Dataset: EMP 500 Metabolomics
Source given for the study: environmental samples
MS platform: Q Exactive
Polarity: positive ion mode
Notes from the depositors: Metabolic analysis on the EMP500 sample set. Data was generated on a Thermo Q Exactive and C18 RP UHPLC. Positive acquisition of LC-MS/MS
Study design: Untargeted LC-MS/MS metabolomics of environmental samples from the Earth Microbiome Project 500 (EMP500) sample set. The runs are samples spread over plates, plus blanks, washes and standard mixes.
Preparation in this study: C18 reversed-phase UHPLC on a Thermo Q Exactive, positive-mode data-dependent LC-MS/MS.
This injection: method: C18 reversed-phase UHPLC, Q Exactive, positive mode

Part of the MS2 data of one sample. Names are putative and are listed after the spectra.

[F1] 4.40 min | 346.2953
m/z 329.287 ... 98, 328.284 ... 1000 C19H38NO3+ (loss of H2O), 240.268 ... 344 C16H34N+ (loss of C3H6O4), 240.233 ... 221 C15H30NO+ (loss of C4H10O3), 118.050 ... 272 C4H8NO3+, 109.101 ... 65 C8H13+, 106.050 ... 187 C3H8NO3+, 97.101 ... 85 C7H13+, 95.086 ... 132 C7H11+, 83.086 ... 96 C6H11+, 81.070 ... 122 C6H9+, 71.086 ... 70 C5H11+, 69.070 ... 171 C5H9+, 57.070 ... 88 C4H9+
[F2] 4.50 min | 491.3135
m/z 398.272 ... 143 C22H40NO3S+ (loss of C2H7NO3), 388.288 ... 130 C21H42NO3S+ (loss of C3H5NO3), 256.264 ... 1000 C16H34NO+, 179.037 ... 369 C6H11O4S+, 177.033 ... 115, 160.043 ... 87 C6H10NO2S+, 150.059 ... 135 C5H12NO2S+, 133.032 ... 283 C5H9O2S+, 115.022 ... 102 C5H7OS+, 114.037 ... 87 C5H8NS+, 107.016 ... 95 C3H7O2S+, 87.026 ... 91 C4H7S+, 74.006 ... 163 C2H4NS+, 57.034 ... 97 C3H5O+
[F3] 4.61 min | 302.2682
m/z 302.269 ... 1000 precursor, 284.258 ... 166 C17H34NO2+ (loss of H2O), 215.256 ... 33, 214.253 ... 516 C14H32N+ (loss of C3H4O3), 106.050 ... 39 C3H8NO3+ (loss of C14H28), 88.039 ... 34 C3H6NO2+, 85.101 ... 146 C6H13+, 71.086 ... 243 C5H11+, 62.982 ... 21, 61.029 ... 34 C2H5O2+, 57.070 ... 249 C4H9+
[F4] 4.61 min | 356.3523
m/z 356.353 ... 1000 precursor, 338.341 ... 46 C22H44NO+ (loss of H2O), 268.263 ... 126 C17H34NO+ (loss of C5H12O), 250.253 ... 58, 121.101 ... 51 C9H13+, 106.086 ... 65, 95.086 ... 69 C7H11+, 88.076 ... 67, 83.086 ... 40 C6H11+, 81.070 ... 71 C6H9+, 76.040 ... 72, 70.066 ... 35, 69.070 ... 50 C5H9+, 59.061 ... 64
[F5] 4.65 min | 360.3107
m/z 360.311 ... 153 precursor, 343.304 ... 101, 342.301 ... 1000 C20H40NO3+ (loss of H2O), 319.224 ... 49, 255.287 ... 78, 254.284 ... 904 C17H36N+ (loss of C3H6O4), 118.050 ... 179 C4H8NO3+, 106.050 ... 173 C3H8NO3+, 97.101 ... 74 C7H13+, 83.086 ... 83 C6H11+, 71.086 ... 49 C5H11+, 69.070 ... 97 C5H9+, 57.070 ... 76 C4H9+, 55.055 ... 41 C4H7+
[F6] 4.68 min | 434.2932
m/z 358.242 ... 483 C19H36NO3S+ (loss of C3H8O2), 326.269 ... 236 C19H36NO3+ (loss of C3H8O2S), 313.273 ... 154 C19H37O3+ (loss of C3H7NO2S), 273.221 ... 131 C19H29O+ (loss of C3H15NO4S), 196.064 ... 703 C6H14NO4S+, 179.037 ... 1000 C6H11O4S+, 178.054 ... 118 C6H12NO3S+, 160.043 ... 239 C6H10NO2S+, 122.027 ... 448 C3H8NO2S+, 120.011 ... 489 C3H6NO2S+, 95.086 ... 128 C7H11+, 89.006 ... 108 C3H5OS+, 81.070 ... 127 C6H9+, 57.070 ... 159 C4H9+
[F7] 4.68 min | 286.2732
m/z 286.274 ... 165 precursor, 269.247 ... 114 C17H33O2+ (loss of NH3), 181.089 ... 479, 180.081 ... 708, 109.101 ... 42 C8H13+ (loss of C9H23NO2), 95.086 ... 58 C7H11+ (loss of C10H25NO2), 81.070 ... 44 C6H9+, 71.086 ... 59 C5H11+, 69.070 ... 42 C5H9+, 62.060 ... 1000 C2H8NO+, 57.070 ... 69 C4H9+
[F8] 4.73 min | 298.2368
m/z 281.227 ... 66, 280.227 ... 1000 C17H30NO2+ (loss of H2O), 183.138 ... 74 C11H19O2+ (loss of C6H13NO), 170.118 ... 109 C9H16NO2+ (loss of C8H16O), 124.112 ... 146 C8H14N+ (loss of C9H18O3), 109.101 ... 79 C8H13+ (loss of C9H19NO3), 95.086 ... 250 C7H11+, 93.070 ... 69 C7H9+, 83.086 ... 55 C6H11+, 81.070 ... 75 C6H9+, 69.070 ... 60 C5H9+, 67.055 ... 134 C5H7+, 62.060 ... 315 C2H8NO+, 55.055 ... 156 C4H7+
[F9] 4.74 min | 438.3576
m/z 403.320 ... 717 C26H43O3+ (loss of H2O + NH3), 402.337 ... 318 C26H44NO2+ (loss of 2 H2O), 385.311 ... 1000 C26H41O2+ (loss of 2 H2O + NH3), 384.327 ... 259 C26H42NO+ (loss of 3 H2O), 375.326 ... 368 C25H43O2+ (loss of CH5NO2), 121.101 ... 404 C9H13+, 119.086 ... 257 C9H11+, 109.101 ... 553 C8H13+, 107.085 ... 321 C8H11+, 95.086 ... 772 C7H11+, 83.086 ... 352 C6H11+, 81.070 ... 712 C6H9+, 69.070 ... 368 C5H9+, 67.055 ... 299 C5H7+
[F10] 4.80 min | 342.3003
m/z 342.301 ... 1000 precursor, 307.263 ... 63 C20H35O2+ (loss of H2O + NH3), 255.288 ... 71, 254.284 ... 961 C17H36N+ (loss of C3H4O3), 118.050 ... 280 C4H8NO3+, 111.117 ... 60 C8H15+, 106.050 ... 204 C3H8NO3+, 97.101 ... 139 C7H13+, 95.086 ... 64 C7H11+, 83.086 ... 172 C6H11+, 71.086 ... 76 C5H11+, 69.070 ... 179 C5H9+, 57.070 ... 94 C4H9+, 55.055 ... 96 C4H7+
[F11] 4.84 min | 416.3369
m/z 398.328 ... 255 C23H44NO4+ (loss of H2O), 252.269 ... 195 C17H34N+ (loss of C6H12O5), 148.097 ... 870 C6H14NO3+, 130.087 ... 405 C6H12NO2+, 121.065 ... 238 C8H9O+, 116.071 ... 1000 C5H10NO2+, 109.102 ... 256 C8H13+, 95.086 ... 255 C7H11+, 89.060 ... 432, 88.076 ... 527 C4H10NO+, 81.070 ... 293 C6H9+, 71.086 ... 229 C5H11+, 71.050 ... 264 C4H7O+, 70.065 ... 270 C4H8N+
[F12] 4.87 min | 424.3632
m/z 239.149 ... 711 C10H23O6+ (loss of C12H27N), 195.123 ... 48 C8H19O5+, 177.112 ... 117, 173.096 ... 128, 151.096 ... 55 C6H15O4+, 147.080 ... 276 C10H11O+, 135.080 ... 48 C9H11O+, 133.086 ... 671, 95.085 ... 88 C7H11+, 89.060 ... 1000, 81.070 ... 50 C6H9+, 72.081 ... 396, 71.086 ... 55 C5H11+, 57.070 ... 50 C4H9+
[F13] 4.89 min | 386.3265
m/z 386.330 ... 135 precursor, 368.316 ... 800 C22H42NO3+ (loss of H2O), 281.303 ... 86, 280.300 ... 1000 C19H38N+ (loss of C3H6O4), 118.050 ... 279 C4H8NO3+, 109.101 ... 162 C8H13+, 106.050 ... 410 C3H8NO3+, 97.101 ... 156 C7H13+, 95.086 ... 265 C7H11+, 83.086 ... 194 C6H11+, 81.070 ... 230 C6H9+, 69.070 ... 209 C5H9+, 67.055 ... 113 C5H7+, 55.055 ... 114 C4H7+
[F14] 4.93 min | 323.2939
m/z 323.295 ... 474 precursor, 135.117 ... 463 C10H15+ (loss of C11H24O2), 121.101 ... 648 C9H13+, 109.101 ... 612 C8H13+, 107.086 ... 337 C8H11+, 97.101 ... 385 C7H13+, 95.086 ... 1000 C7H11+, 93.070 ... 380 C7H9+, 87.044 ... 610 C4H7O2+, 83.086 ... 423 C6H11+, 81.070 ... 946 C6H9+, 69.070 ... 495 C5H9+, 67.055 ... 604 C5H7+, 55.055 ... 318 C4H7+
[F15] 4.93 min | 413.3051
m/z 395.295 ... 88 C27H39O2+ (loss of H2O), 261.221 ... 55 C18H29O+ (loss of C9H12O2), 173.096 ... 94 C12H13O+, 161.096 ... 102 C11H13O+, 147.081 ... 200 C10H11O+, 135.117 ... 69 C10H15+, 135.081 ... 58 C9H11O+, 123.117 ... 48 C9H15+, 121.101 ... 43 C9H13+, 121.065 ... 1000 C8H9O+, 109.101 ... 76 C8H13+, 95.086 ... 105 C7H11+, 81.070 ... 88 C6H9+, 69.070 ... 50 C5H9+
[F16] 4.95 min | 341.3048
m/z 298.273 ... 516, 135.117 ... 397 C10H15+, 121.101 ... 565 C9H13+, 109.101 ... 518 C8H13+, 107.086 ... 365 C8H11+, 97.101 ... 397 C7H13+, 95.086 ... 1000 C7H11+, 93.070 ... 399 C7H9+, 87.044 ... 353 C4H7O2+, 83.086 ... 595 C6H11+, 81.070 ... 833 C6H9+, 69.070 ... 629 C5H9+, 67.055 ... 594 C5H7+, 60.045 ... 351
[F17] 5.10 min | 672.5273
m/z 173.154 ... 212 C10H21O2+, 133.087 ... 50 C6H13O3+, 117.091 ... 111 C6H13O2+, 115.112 ... 167 C7H15O+, 105.070 ... 49 C8H9+, 89.060 ... 159 C4H9O2+, 59.050 ... 1000 C3H7O+, 57.070 ... 141 C4H9+
[F18] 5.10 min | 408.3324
m/z 251.147 ... 117, 191.092 ... 164 C8H15O5+, 163.097 ... 69 C7H15O4+, 141.164 ... 162 C10H21+, 135.065 ... 84 C5H11O4+, 117.091 ... 334 C6H13O2+, 117.055 ... 292 C5H9O3+, 99.117 ... 120 C7H15+, 95.086 ... 72 C7H11+, 85.101 ... 1000 C6H13+, 71.086 ... 910 C5H11+, 59.050 ... 909 C3H7O+, 57.070 ... 633 C4H9+, 57.034 ... 69 C3H5O+
[F19] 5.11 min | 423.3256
m/z 423.329 ... 167 precursor, 405.315 ... 203 C29H41O+ (loss of H2O), 247.206 ... 379 C17H27O+ (loss of C12H16O), 229.195 ... 650 C17H25+ (loss of C12H18O2), 175.112 ... 356 C12H15O+, 149.096 ... 126 C10H13O+, 135.081 ... 1000 C9H11O+, 131.974 ... 113, 121.102 ... 111 C9H13+, 113.964 ... 265, 109.102 ... 113 C8H13+, 95.086 ... 137 C7H11+, 89.060 ... 124, 69.070 ... 113 C5H9+
[F20] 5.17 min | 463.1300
m/z 355.070 ... 183, 300.063 ... 87, 299.062 ... 1000, 285.009 ... 139, 283.031 ... 70, 281.050 ... 99, 227.024 ... 83, 225.043 ... 603, 223.064 ... 714, 167.056 ... 252, 149.046 ... 77, 91.058 ... 233 C4H11S+, 73.047 ... 83, 59.061 ... 86 C2H7N2+

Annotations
F1 (346.2953): C19H40NO4+; most likely C19H39NO4 as [M+H]+. No structure assigned. Confidence 0.95.
F2 (491.3135): C24H47N2O6S+; most likely C24H46N2O6S as [M+H]+. No structure assigned. Class: Carboxylic acids and derivatives.
Candidates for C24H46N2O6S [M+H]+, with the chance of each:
- CCCCCCCCCCCCCCCC(=O)NC(CSCC(O)CO)C(=O)NCC(=O)O (in silico) 0.21
- none of these 0.79
F3 (302.2682): C17H36NO3+; most likely C17H35NO3 as [M+H]+. No structure assigned.
Candidates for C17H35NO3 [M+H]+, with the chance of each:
- 2,3-dihydroxy-N-tetradecylpropanamide, CCCCCCCCCCCCCCNC(=O)C(O)CO 0.19
- none of these 0.81
F4 (356.3523): Ion formula probably C22H46NO2+. Confidence 0.87.
F5 (360.3107): C20H42NO4+; most likely C20H41NO4 as [M+H]+. No structure assigned. Confidence 0.97.
F6 (434.2932): C22H44NO5S+; most likely C22H43NO5S as [M+H]+. No structure assigned.
Candidates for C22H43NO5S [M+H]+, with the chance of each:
- CCCCCCCCCCCCCCCC(=O)NC(CSCC(O)CO)C(=O)O 0.50
- CCCCCCCCCCCCCCCC(=O)NC(CSC(CO)CO)C(=O)O 0.09
- none of these 0.41
F7 (286.2732): N-acylethanolamine; NAE 15:0; C17H35NO2; [M+H]+. The spectrum gives chain length, not branching or attachment site.
F8 (298.2368): Ion formula C17H32NO3+; adduct and structure open. Possibly formed in the source. Confidence 0.98.
F9 (438.3576): Ion formula C26H48NO4+; adduct and structure open. Confidence 0.99.
F10 (342.3003): Ion formula C20H40NO3+; adduct and structure open. Confidence 0.99.
F11 (416.3369): C23H46NO5+; most likely C23H45NO5 as [M+H]+. No structure assigned. Confidence 0.79.
F12 (424.3632): Ion formula C22H50NO6+; adduct and structure open.
F13 (386.3265): Ion formula C22H44NO4+; adduct and structure open.
F14 (323.2939): Ion formula C21H39O2+; adduct and structure open.
F15 (413.3051): Ion formula C27H41O3+; adduct and structure open.
F16 (341.3048): C21H41O3+; most likely C21H40O3 as [M+H]+. No structure assigned. Confidence 0.93.
Candidates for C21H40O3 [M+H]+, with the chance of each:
- 1,2-dihydroxyhenicos-12-en-4-one, CCCCCCCCC=CCCCCCCCC(=O)CC(O)CO 0.22
- none of these 0.78
F17 (672.5273): C34H74NO11+; most likely C34H70O11 as [M+NH4]+. No structure assigned.
Candidates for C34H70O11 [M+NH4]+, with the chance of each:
- CCCCOC(C)COC(C)COC(C)COC(C)COC(C)COC(C)COC(C)COC(C)COC(C)COC(C)CO 0.20
- CCCCOCC(C)OCC(C)OCC(C)OCC(C)OCC(C)OCC(C)OCC(C)OCC(C)OCC(C)OCC(C)O (in silico) 0.18
- none of these 0.62
F18 (408.3324): C21H46NO6+; most likely C21H42O6 as [M+NH4]+. No structure assigned. Confidence 0.96.
F19 (423.3256): Ion formula C29H43O2+; adduct and structure open.
F20 (463.1300): Ion formula C23H22F3N2O3S+; adduct and structure open.
